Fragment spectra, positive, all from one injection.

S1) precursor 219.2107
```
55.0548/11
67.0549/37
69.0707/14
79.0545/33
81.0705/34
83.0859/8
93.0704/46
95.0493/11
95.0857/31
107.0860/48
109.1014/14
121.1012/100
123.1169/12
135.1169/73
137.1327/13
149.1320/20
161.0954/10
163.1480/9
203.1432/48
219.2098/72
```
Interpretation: Composition C16H27+; not identified further. Estimated probability 1.00. RT = 320 s.
Peak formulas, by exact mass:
  219.2098: C16H27+ precursor
  163.1480: C12H19+ (C4H8 lost)
  149.1320: C11H17+ (C5H10 lost)
  137.1327: C10H17+ (C6H10 lost)
  135.1169: C10H15+ (C6H12 lost)
  123.1169: C9H15+ (C7H12 lost)
  121.1012: C9H13+ (C7H14 lost)
  109.1014: C8H13+
  107.0860: C8H11+
  95.0857: C7H11+
  93.0704: C7H9+
  83.0859: C6H11+
  81.0705: C6H9+
  79.0545: C6H7+
  69.0707: C5H9+
  67.0549: C5H7+
  55.0548: C4H7+

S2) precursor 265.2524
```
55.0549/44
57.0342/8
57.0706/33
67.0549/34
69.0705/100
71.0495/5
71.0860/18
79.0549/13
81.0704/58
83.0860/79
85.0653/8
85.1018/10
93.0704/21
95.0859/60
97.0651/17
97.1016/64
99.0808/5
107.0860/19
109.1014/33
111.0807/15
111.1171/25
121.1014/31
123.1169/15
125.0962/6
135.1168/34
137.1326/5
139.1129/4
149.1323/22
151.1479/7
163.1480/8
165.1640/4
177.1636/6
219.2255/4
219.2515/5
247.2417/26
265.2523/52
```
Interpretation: Composition C18H33O+; not identified further. Estimated probability 1.00. RT = 356 s.
Peak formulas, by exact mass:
  265.2523: C18H33O+ precursor
  177.1636: C13H21+ (C5H12O lost)
  165.1640: C12H21+
  163.1480: C12H19+
  151.1479: C11H19+
  149.1323: C11H17+
  139.1129: C9H15O+
  137.1326: C10H17+
  135.1168: C10H15+
  125.0962: C8H13O+
  123.1169: C9H15+
  121.1014: C9H13+
  111.1171: C8H15+
  111.0807: C7H11O+
  109.1014: C8H13+
  107.0860: C8H11+
  99.0808: C6H11O+
  97.1016: C7H13+
  97.0651: C6H9O+
  95.0859: C7H11+
  93.0704: C7H9+
  85.1018: C6H13+
  85.0653: C5H9O+
  83.0860: C6H11+
  81.0704: C6H9+
  79.0549: C6H7+
  71.0860: C5H11+
  71.0495: C4H7O+
  69.0705: C5H9+
  67.0549: C5H7+
  57.0706: C4H9+
  57.0342: C3H5O+
  55.0549: C4H7+

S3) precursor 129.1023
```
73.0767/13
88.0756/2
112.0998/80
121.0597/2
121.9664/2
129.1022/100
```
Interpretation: C6H13N2O+; most likely C6H12N2O as [M+H]+. No structure assigned. Estimated probability 0.92. RT = 471 s.
Peak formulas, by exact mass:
  129.1022: C6H13N2O+ precursor
  73.0767: C3H9N2+ (C3H4O lost)

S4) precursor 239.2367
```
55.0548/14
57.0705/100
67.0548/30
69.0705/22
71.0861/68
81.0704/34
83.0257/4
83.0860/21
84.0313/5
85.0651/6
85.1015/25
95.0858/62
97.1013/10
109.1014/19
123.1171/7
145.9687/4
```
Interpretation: Composition C16H31O+; not identified further. Likely class: Fatty Acyls. Estimated probability 1.00. RT = 333 s.
Peak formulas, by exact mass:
  123.1171: C9H15+
  109.1014: C8H13+
  97.1013: C7H13+
  95.0858: C7H11+
  85.1015: C6H13+
  85.0651: C5H9O+
  83.0860: C6H11+
  81.0704: C6H9+
  71.0861: C5H11+
  69.0705: C5H9+
  67.0548: C5H7+
  57.0705: C4H9+
  55.0548: C4H7+

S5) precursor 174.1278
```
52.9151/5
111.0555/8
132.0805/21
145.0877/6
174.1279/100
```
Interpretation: C12H16N+; most likely C12H15N as [M+H]+. No structure assigned. Estimated probability 0.91. RT = 456 s.
Peak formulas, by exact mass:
  174.1279: C12H16N+ precursor
  132.0805: C9H10N+ (C3H6 lost)

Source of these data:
Sample origin: Synechococcus elongatus
Mass spectrometer: Q Exactive HF
Study design: Pulldown of small molecules binding E. coli CutA from cell extracts of Synechococcus elongatus delta cutA or E. coli wild type. Extracts were incubated with CutA or without protein (control), then extracted with ethyl acetate and analysed by LC-MS.
Genotype: cutA knockout
Extract: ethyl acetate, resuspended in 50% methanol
Material: cell extract
Treatment: no protein control
Study: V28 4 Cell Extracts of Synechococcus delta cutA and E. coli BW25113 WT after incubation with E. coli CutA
